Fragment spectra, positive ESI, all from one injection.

{"spectrum": 1, "prec_mz": 347.2210, "precursor_charge": "1+", "peak_list": [[71.049, 82, "C4H7O+"], [81.070, 32, "C6H9+"], [95.085, 23, "C7H11+"], [99.044, 42, "C5H7O2+"], [107.085, 19, "C8H11+"], [109.101, 38, "C8H13+"], [119.085, 35, "C9H11+"], [121.101, 19], [123.117, 19, "C9H15+"], [133.101, 26, "C10H13+"], [145.101, 51, "C11H13+"], [147.117, 19, "C11H15+"], [157.101, 17, "C12H13+"], [159.117, 25, "C12H15+"], [180.088, 17], [182.045, 80], [187.148, 95, "C14H19+"], [197.132, 19, "C15H17+"], [201.164, 37, "C15H21+"], [205.158, 16, "C14H21O+"], [213.127, 17, "C15H17O+"], [225.127, 21], [243.138, 26, "C16H19O2+"], [285.182, 50], [311.199, 37, "C21H27O2+"], [329.211, 100, "C21H29O3+"], [330.170, 80], [347.221, 48, "precursor"]]}
Result: Composition C21H31O4+; not identified further. Retention time: 3.6 min.

{"spectrum": 2, "prec_mz": 305.1743, "precursor_charge": "1+", "peak_list": [[81.070, 12, "C6H9+"], [95.049, 26, "C6H7O+"], [105.070, 17, "C8H9+"], [113.060, 100, "C6H9O2+"], [114.063, 12], [123.044, 31, "C7H7O2+"], [141.054, 31, "C7H9O3+"], [145.101, 20, "C11H13+"], [146.060, 13], [147.117, 41, "C11H15+"], [161.096, 10, "C11H13O+"], [163.111, 10, "C11H15O+"], [165.066, 17], [165.127, 12, "C11H17O+"], [175.112, 9, "C12H15O+"], [185.096, 13, "C13H13O+"], [203.106, 19, "C13H15O2+"], [210.055, 14], [221.117, 57, "C13H17O3+"], [251.143, 14, "C18H19O+"], [269.153, 20, "C18H21O2+"], [270.076, 11], [274.998, 29], [287.092, 13], [287.164, 33, "C18H23O3+"], [288.087, 12], [288.195, 36], [305.175, 35, "precursor"]]}
Result: Composition C18H25O4+; not identified further. Retention time: 3.6 min.

{"spectrum": 3, "prec_mz": 261.1483, "precursor_charge": "1+", "peak_list": [[95.049, 8, "C6H7O+"], [95.085, 3, "C7H11+"], [107.085, 2, "C8H11+"], [119.085, 2, "C9H11+"], [123.044, 6, "C7H7O2+"], [123.080, 2, "C8H11O+"], [124.039, 4], [133.101, 2, "C10H13+"], [145.101, 3, "C11H13+"], [149.059, 9, "C9H9O2+"], [157.101, 3, "C12H13+"], [159.080, 2, "C11H11O+"], [159.117, 3, "C12H15+"], [165.091, 30, "C10H13O2+"], [173.096, 3, "C12H13O+"], [173.132, 4, "C13H17+"], [177.091, 2, "C11H13O2+"], [183.117, 2, "C14H15+"], [193.086, 2, "C11H13O3+"], [197.132, 3, "C15H17+"], [201.127, 3, "C14H17O+"], [203.107, 2, "C13H15O2+"], [205.085, 2, "C12H13O3+"], [215.143, 4, "C15H19O+"], [217.086, 2, "C13H13O3+"], [225.131, 2], [243.137, 8, "C16H19O2+"], [261.148, 100, "precursor"]]}
Result: Composition C16H21O3+; not identified further. Retention time: 3.7 min.

{"spectrum": 4, "prec_mz": 372.2011, "precursor_charge": "1+", "peak_list": [[55.054, 18, "C4H7+"], [74.096, 18], [97.101, 34, "C7H13+"], [99.044, 23, "C5H7O2+"], [101.060, 30, "C5H9O2+"], [111.044, 32, "C6H7O2+"], [119.085, 25, "C9H11+"], [129.054, 41, "C6H9O3+"], [130.122, 20], [133.101, 23, "C10H13+"], [137.060, 20, "C8H9O2+"], [147.065, 59, "C6H11O4+"], [161.096, 47, "C11H13O+"], [175.111, 26, "C12H15O+"], [177.127, 34, "C12H17O+"], [179.106, 60, "C11H15O2+"], [193.122, 27, "C12H17O2+"], [200.164, 17, "C11H22NO2+"], [203.106, 18, "C13H15O2+"], [221.117, 31, "C13H17O3+"], [241.122, 19, "C16H17O2+"], [255.137, 24, "C17H19O2+"], [265.122, 25], [273.149, 18, "C17H21O3+"], [283.132, 49, "C18H19O3+"], [301.143, 78, "C18H21O4+"], [319.153, 100, "C18H23O5+"], [337.164, 66, "C18H25O6+"]]}
Result: Ion C18H30NO7+, likely [M+NH4]+ of C18H26O7; structure open. Retention time: 3.7 min.

{"spectrum": 5, "prec_mz": 439.2293, "precursor_charge": "1+", "peak_list": [[125.021, 14, "C4H6NaO3+"], [319.187, 100, "C17H28NaO4+"], [320.190, 11], [403.208, 78], [404.212, 11], [421.218, 32, "C21H34NaO7+"], [422.220, 4], [439.228, 78, "precursor"]]}
Result: Ion C21H36NaO8+, likely [M+Na]+ of C21H36O8; structure open. Retention time: 3.7 min.
Candidates for C21H36O8 [M+Na]+, with the chance of each: CC1CC2(CO2)C(O)C(C)C(O)C(C)C(=O)OC(C(C)O)C(C)C(O)C(C)C1=O: 12%; CCC1OC(=O)C(C)C(O)C(C)C(=O)C(C)(O)CC(C)C(=O)C(C)C(O)C1(C)O (in silico): 4%; other: 84%

{"spectrum": 6, "prec_mz": 288.0862, "precursor_charge": "1+", "peak_list": [[113.059, 18, "C6H9O2+"], [120.044, 5, "C7H6NO+"], [122.060, 5, "C7H8NO+"], [138.055, 4], [145.101, 3], [150.055, 5, "C8H8NO2+"], [163.072, 3], [182.060, 3], [200.070, 4], [228.065, 100, "C13H10NO3+"], [229.069, 9], [238.049, 3], [242.081, 5, "C14H12NO3+"], [270.076, 9, "C15H12NO4+"], [288.087, 17, "precursor"]]}
Result: Ion C15H14NO5+, likely [M+H]+ of C15H13NO5; structure open. Retention time: 3.7 min.

{"spectrum": 7, "prec_mz": 265.1431, "precursor_charge": "1+", "peak_list": [[81.070, 10, "C6H9+"], [93.070, 7, "C7H9+"], [95.085, 7, "C7H11+"], [107.085, 12, "C8H11+"], [119.085, 8, "C9H11+"], [123.080, 8, "C8H11O+"], [135.080, 9, "C9H11O+"], [139.039, 14, "C7H7O3+"], [139.075, 13, "C8H11O2+"], [141.054, 7, "C7H9O3+"], [145.101, 7, "C11H13+"], [159.117, 10, "C12H15+"], [163.075, 10, "C10H11O2+"], [167.070, 9, "C9H11O3+"], [168.078, 100, "C9H12O3+•"], [181.086, 7, "C10H13O3+"], [183.116, 10, "C14H15+"], [187.111, 25, "C13H15O+"], [201.127, 19, "C14H17O+"], [203.106, 10, "C13H15O2+"], [205.122, 53, "C13H17O2+"], [209.080, 12, "C11H13O4+"], [211.111, 10, "C15H15O+"], [219.137, 10, "C14H19O2+"], [223.132, 30, "C13H19O3+"], [229.122, 35, "C15H17O2+"], [247.132, 55, "C15H19O3+"], [265.143, 70, "precursor"]]}
Result: Composition C15H21O4+; not identified further. Retention time: 3.7 min.

{"spectrum": 8, "prec_mz": 358.2581, "precursor_charge": "1+", "peak_list": [[81.070, 3], [84.081, 4, "C5H10N+"], [85.065, 6, "C5H9O+"], [101.023, 11, "C4H5O3+"], [102.091, 4, "C5H12NO+"], [123.117, 4, "C9H15+"], [144.065, 3], [145.049, 5, "C6H9O4+"], [184.169, 3, "C11H22NO+"], [201.112, 10, "C10H17O4+"], [218.138, 18, "C10H20NO4+"], [258.169, 75, "C13H24NO4+"], [259.173, 7], [341.175, 3], [358.258, 100, "precursor"]]}
Result: Ion C19H36NO5+, likely [M+H]+ of C19H35NO5; structure open. Retention time: 3.7 min.
Candidates for C19H35NO5 [M+H]+, with the chance of each: CCCCOC(=O)CCC(=O)OCCN1C(C)(C)CC(O)CC1(C)C (in silico): 20%; CC(C)COC(=O)CCC(=O)OCCN1C(C)(C)CC(O)CC1(C)C (in silico): 3%; other: 77%

{"spectrum": 9, "prec_mz": 237.1846, "precursor_charge": "1+", "peak_list": [[71.049, 42, "C4H7O+"], [81.070, 38, "C6H9+"], [85.065, 42, "C5H9O+"], [93.070, 50, "C7H9+"], [95.085, 35, "C7H11+"], [97.065, 52, "C6H9O+"], [105.070, 25, "C8H9+"], [107.085, 38, "C8H11+"], [109.065, 22, "C7H9O+"], [109.101, 31, "C8H13+"], [111.080, 100, "C7H11O+"], [119.085, 30, "C9H11+"], [121.101, 34], [127.111, 50, "C8H15O+"], [133.101, 49, "C10H13+"], [135.117, 41, "C10H15+"], [145.101, 41], [151.111, 77, "C10H15O+"], [155.106, 22, "C9H15O2+"], [159.116, 37, "C12H15+"], [161.132, 34, "C12H17+"], [191.106, 20], [196.097, 20], [197.081, 20], [201.163, 31, "C15H21+"], [219.137, 25], [219.174, 48, "C15H23O+"], [237.184, 63, "precursor"]]}
Result: Ion C15H25O2+, likely [M+H]+ of C15H24O2; structure open. Retention time: 3.7 min.

{"spectrum": 10, "prec_mz": 351.0855, "precursor_charge": "1+", "peak_list": [[287.070, 8, "C19H11O3+"], [304.072, 14, "C19H12O4+•"], [305.079, 10, "C19H13O4+"], [315.064, 14, "C20H11O4+"], [316.070, 4], [333.075, 100, "C20H13O5+"], [334.078, 13], [351.085, 52, "precursor"]]}
Result: Ion C20H15O6+, likely [M+H]+ of C20H14O6; structure open. Retention time: 3.7 min.
Candidates for C20H14O6 [M+H]+, with the chance of each: 4,7,8,9,10-pentahydroxy-8,9-dihydro-7H-perylen-3-one, O=C1C=Cc2c3ccc(O)c4c3c(c3ccc(O)c1c23)C(O)C(O)C4O: 23%; Stemphyltoxin II, O=C1CCC2(O)c3c(ccc(O)c31)-c1ccc(O)c3c1C2C1OC1C3=O: 20%; Alteichin, O=C1CC(O)C2c3c(ccc(O)c31)-c1ccc(O)c3c1C2(O)C=CC3=O: 16%; other: 41%

{"spectrum": 11, "prec_mz": 297.1689, "precursor_charge": "1+", "peak_list": [[79.054, 11, "C6H7+"], [81.070, 22, "C6H9+"], [95.085, 19, "C7H11+"], [105.070, 17, "C8H9+"], [107.085, 33, "C8H11+"], [109.065, 49, "C7H9O+"], [123.080, 64, "C8H11O+"], [125.096, 12, "C8H13O+"], [137.060, 78, "C8H9O2+"], [139.075, 12, "C8H11O2+"], [141.091, 18, "C8H13O2+"], [143.106, 11, "C8H15O2+"], [147.080, 18, "C10H11O+"], [151.075, 42, "C9H11O2+"], [159.080, 12, "C11H11O+"], [165.091, 11, "C10H13O2+"], [177.091, 18, "C11H13O2+"], [183.117, 12, "C14H15+"], [197.132, 17, "C15H17+"], [201.127, 11, "C14H17O+"], [203.106, 10, "C13H15O2+"], [207.117, 12, "C16H15+"], [215.143, 20, "C15H19O+"], [225.127, 38, "C16H17O+"], [243.138, 100, "C16H19O2+"], [261.148, 72, "C16H21O3+"], [279.158, 56, "C16H23O4+"], [297.169, 20, "precursor"]]}
Result: Composition C16H25O5+; not identified further. Retention time: 3.7 min.

{"spectrum": 12, "prec_mz": 323.1845, "precursor_charge": "1+", "peak_list": [[81.070, 33, "C6H9+"], [85.065, 23, "C5H9O+"], [95.049, 27, "C6H7O+"], [107.049, 23, "C7H7O+"], [107.085, 27, "C8H11+"], [109.065, 46, "C7H9O+"], [131.085, 24, "C10H11+"], [133.101, 28, "C10H13+"], [137.059, 58, "C8H9O2+"], [143.085, 29, "C11H11+"], [145.101, 46, "C11H13+"], [157.101, 50, "C12H13+"], [161.096, 22, "C11H13O+"], [163.111, 27, "C11H15O+"], [173.096, 38, "C12H13O+"], [175.111, 24, "C12H15O+"], [185.132, 44, "C14H17+"], [191.106, 38, "C12H15O2+"], [199.148, 23, "C15H19+"], [203.106, 28, "C13H15O2+"], [227.142, 30, "C16H19O+"], [245.153, 100, "C16H21O2+"], [251.142, 40, "C18H19O+"], [269.153, 67, "C18H21O2+"], [274.998, 43], [287.163, 78, "C18H23O3+"], [305.174, 68, "C18H25O4+"], [323.184, 90, "precursor"]]}
Result: Composition C18H27O5+; not identified further. Retention time: 3.7 min.

{"spectrum": 13, "prec_mz": 245.1532, "precursor_charge": "1+", "peak_list": [[67.054, 5, "C5H7+"], [85.065, 7, "C5H9O+"], [93.070, 6, "C7H9+"], [107.085, 10, "C8H11+"], [119.085, 6, "C9H11+"], [131.085, 4, "C10H11+"], [133.101, 4, "C10H13+"], [143.085, 25, "C11H11+"], [145.101, 7, "C11H13+"], [157.101, 46, "C12H13+"], [159.080, 16, "C11H11O+"], [159.116, 5, "C12H15+"], [161.096, 5, "C11H13O+"], [171.116, 8, "C13H15+"], [173.096, 54, "C12H13O+"], [175.112, 8, "C12H15O+"], [175.148, 15, "C13H19+"], [185.096, 9, "C13H13O+"], [185.132, 43, "C14H17+"], [186.136, 4], [187.111, 4, "C13H15O+"], [189.091, 4, "C12H13O2+"], [199.148, 26, "C15H19+"], [203.106, 13, "C13H15O2+"], [203.143, 4, "C14H19O+"], [217.158, 14, "C15H21O+"], [227.143, 20, "C16H19O+"], [245.153, 100, "precursor"]]}
Result: Composition C16H21O2+; not identified further. Co-elutes with scan 12, which gives this ion as a fragment: possibly formed in the source. Retention time: 3.7 min.

{"spectrum": 14, "prec_mz": 326.2319, "precursor_charge": "1+", "peak_list": [[69.070, 13, "C5H9+"], [81.070, 27, "C6H9+"], [83.085, 100, "C6H11+"], [85.065, 17, "C5H9O+"], [93.070, 26, "C7H9+"], [95.049, 17, "C6H7O+"], [95.085, 23, "C7H11+"], [97.065, 16, "C6H9O+"], [107.085, 20, "C8H11+"], [109.065, 28, "C7H9O+"], [119.085, 18, "C9H11+"], [133.101, 23, "C10H13+"], [135.080, 19, "C9H11O+"], [137.059, 27, "C8H9O2+"], [137.096, 14, "C9H13O+"], [145.101, 23, "C11H13+"], [157.101, 14, "C12H13+"], [163.075, 29, "C10H11O2+"], [179.106, 38, "C11H15O2+"], [181.086, 57, "C10H13O3+"], [185.132, 15], [187.148, 19], [245.153, 25, "C16H21O2+"], [271.169, 13], [289.180, 27], [291.197, 19], [307.194, 19], [309.179, 15]]}
Result: Composition C18H32NO4+; not identified further. Retention time: 3.7 min.

{"spectrum": 15, "prec_mz": 430.2214, "precursor_charge": "1+", "peak_list": [[105.070, 4, "C8H9+"], [121.065, 25, "C8H9O+"], [131.085, 4, "C10H11+"], [136.075, 14, "C8H10NO+"], [147.080, 7, "C10H11O+"], [148.075, 18, "C9H10NO+"], [159.117, 93, "C12H15+"], [160.120, 7], [162.055, 44, "C9H8NO2+"], [164.070, 54, "C9H10NO2+"], [177.127, 7, "C12H17O+"], [190.086, 67, "C11H12NO2+"], [191.070, 9, "C11H11O3+"], [191.089, 5], [208.096, 63, "C11H14NO3+"], [214.107, 7, "C10H16NO4+"], [298.179, 95, "C19H24NO2+"], [299.183, 12], [312.195, 24, "C20H26NO2+"], [340.190, 100, "C21H26NO3+"], [341.194, 14], [368.185, 32, "C22H26NO4+"], [369.187, 5], [376.189, 4, "C24H26NO3+"], [394.201, 9, "C24H28NO4+"], [412.211, 12, "C24H30NO5+"], [412.283, 5], [430.225, 7, "precursor"]]}
Result: Composition C24H32NO6+; not identified further. Retention time: 3.7 min.

{"spectrum": 16, "prec_mz": 315.1769, "precursor_charge": "1+", "peak_list": [[163.072, 100, "C6H7N6+"], [164.077, 3], [177.088, 16], [207.098, 6], [209.114, 9, "C8H13N6O+"], [239.125, 18, "C9H15N6O2+"]]}
Result: Composition C12H23N6O4+; not identified further. Another ion of the same compound would help confirm this. Retention time: 3.8 min.

{"spectrum": 17, "prec_mz": 306.2058, "precursor_charge": "1+", "peak_list": [[81.070, 3, "C6H9+"], [83.049, 2], [93.070, 3, "C7H9+"], [95.049, 2, "C6H7O+"], [105.070, 2], [107.085, 2], [109.065, 4, "C7H9O+"], [112.076, 2, "C6H10NO+"], [113.059, 4, "C6H9O2+"], [114.063, 2], [119.085, 2, "C9H11+"], [121.101, 3], [133.101, 2, "C10H13+"], [137.060, 4, "C8H9O2+"], [140.070, 3, "C7H10NO2+"], [145.101, 3, "C11H13+"], [147.117, 3, "C11H15+"], [159.117, 2, "C12H15+"], [161.096, 2], [235.169, 11, "C15H23O2+"], [253.180, 3, "C15H25O3+"], [260.200, 3, "C17H26NO+"], [270.184, 2], [271.189, 2], [287.163, 2], [288.195, 50, "C18H26NO2+"], [289.193, 6], [306.206, 100, "precursor"]]}
Result: Composition C18H28NO3+; not identified further. Retention time: 3.8 min.

{"spectrum": 18, "prec_mz": 448.2318, "precursor_charge": "1+", "peak_list": [[55.054, 21, "C4H7+"], [72.081, 38, "C4H10N+"], [83.049, 52, "C5H7O+"], [100.039, 98, "C4H6NO2+"], [126.055, 14, "C6H8NO2+"], [144.065, 100, "C6H10NO3+"], [164.070, 14, "C9H10NO2+"], [177.127, 59, "C12H17O+"], [188.055, 16, "C7H10NO5+"], [237.160, 16], [241.158, 21, "C17H21O+"], [243.174, 33, "C17H23O+"], [258.148, 20, "C16H20NO2+"], [259.169, 31, "C17H23O2+"], [276.159, 17, "C16H22NO3+"], [287.164, 56, "C18H23O3+"], [302.174, 15, "C18H24NO3+"], [304.153, 21, "C17H22NO4+"], [330.170, 17, "C19H24NO4+"], [340.190, 27, "C21H26NO3+"], [368.185, 24, "C22H26NO4+"], [384.216, 18, "C23H30NO4+"], [386.195, 40, "C22H28NO5+"], [404.207, 29, "C22H30NO6+"], [412.211, 38, "C24H30NO5+"], [417.187, 16], [430.221, 84, "C24H32NO6+"], [448.233, 75, "precursor"]]}
Result: Ion C24H34NO7+, likely [M+H]+ of C24H33NO7; structure open. Retention time: 3.8 min.

{"spectrum": 19, "prec_mz": 277.1429, "precursor_charge": "1+", "peak_list": [[93.070, 22, "C7H9+"], [95.085, 17, "C7H11+"], [119.085, 25, "C9H11+"], [133.101, 18, "C10H13+"], [137.059, 16, "C8H9O2+"], [139.075, 12, "C8H11O2+"], [143.085, 30, "C11H11+"], [145.064, 13, "C10H9O+"], [157.101, 66, "C12H13+"], [159.116, 16, "C12H15+"], [161.096, 31, "C11H13O+"], [171.116, 53, "C13H15+"], [175.111, 27, "C12H15O+"], [177.091, 51, "C11H13O2+"], [185.096, 27, "C13H13O+"], [185.132, 54, "C14H17+"], [189.127, 17, "C13H17O+"], [195.116, 15, "C15H15+"], [199.111, 40, "C14H15O+"], [203.106, 48, "C13H15O2+"], [213.127, 100, "C15H17O+"], [215.143, 12, "C15H19O+"], [217.122, 19, "C14H17O2+"], [221.117, 56, "C13H17O3+"], [231.137, 77, "C15H19O2+"], [241.122, 62, "C16H17O2+"], [259.132, 63, "C16H19O3+"], [277.142, 32, "precursor"]]}
Result: Composition C16H21O4+; not identified further. Retention time: 3.8 min.

{"spectrum": 20, "prec_mz": 377.2138, "precursor_charge": "1+", "peak_list": [[163.072, 42, "C6H7N6+"], [177.088, 98, "C7H9N6+"], [178.092, 4], [207.099, 100, "C8H11N6O+"], [208.102, 5], [239.125, 14], [253.141, 5], [269.135, 22], [283.151, 30, "C11H19N6O3+"]]}
Result: Level 2: C14H28N6O6 | [M+H]+ | COCN(CO)c1nc(N(COC)COC)nc(N(COC)COC)n1. Retention time: 3.8 min.

{"spectrum": 21, "prec_mz": 123.1166, "precursor_charge": "1+", "peak_list": [[57.070, 8, "C4H9+"], [67.054, 12, "C5H7+"], [79.054, 5, "C6H7+"], [81.070, 100, "C6H9+"], [82.073, 4], [95.049, 6], [95.085, 18, "C7H11+"], [123.117, 89, "precursor"]]}
Result: Composition C9H15+; not identified further. Retention time: 3.8 min.

{"spectrum": 22, "prec_mz": 367.2468, "precursor_charge": "1+", "peak_list": [[81.070, 32, "C6H9+"], [95.085, 37, "C7H11+"], [109.101, 52, "C8H13+"], [119.085, 54, "C9H11+"], [121.101, 55], [123.044, 34, "C7H7O2+"], [123.117, 30, "C9H15+"], [127.111, 35, "C8H15O+"], [133.101, 54, "C10H13+"], [135.117, 53, "C10H15+"], [145.101, 46, "C11H13+"], [147.117, 37, "C11H15+"], [159.117, 35, "C12H15+"], [161.132, 35, "C12H17+"], [187.148, 36, "C14H19+"], [189.164, 56, "C14H21+"], [190.167, 39], [201.163, 61, "C15H21+"], [203.179, 93, "C15H23+"], [209.132, 39], [227.143, 54], [295.205, 46, "C21H27O+"], [312.203, 26], [313.215, 100, "C21H29O2+"], [330.214, 79], [331.225, 95, "C21H31O3+"], [348.223, 52], [349.234, 36]]}
Result: Ion C21H35O5+, likely [M+H]+ of C21H34O5; structure open. Retention time: 3.8 min.

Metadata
Sample origin: Alternaria
Acquired on: Q Exactive
Preparation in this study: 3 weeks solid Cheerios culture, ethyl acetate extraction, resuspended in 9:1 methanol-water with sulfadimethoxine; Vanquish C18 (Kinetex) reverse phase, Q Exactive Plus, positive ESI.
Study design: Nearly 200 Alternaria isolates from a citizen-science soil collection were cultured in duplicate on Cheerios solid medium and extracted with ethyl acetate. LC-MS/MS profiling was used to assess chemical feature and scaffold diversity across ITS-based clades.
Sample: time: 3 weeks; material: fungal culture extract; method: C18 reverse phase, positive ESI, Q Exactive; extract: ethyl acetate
Study: Chemical and Genetic Fungal Diversity
Keywords: LCMS, ALTERNARIA
Repository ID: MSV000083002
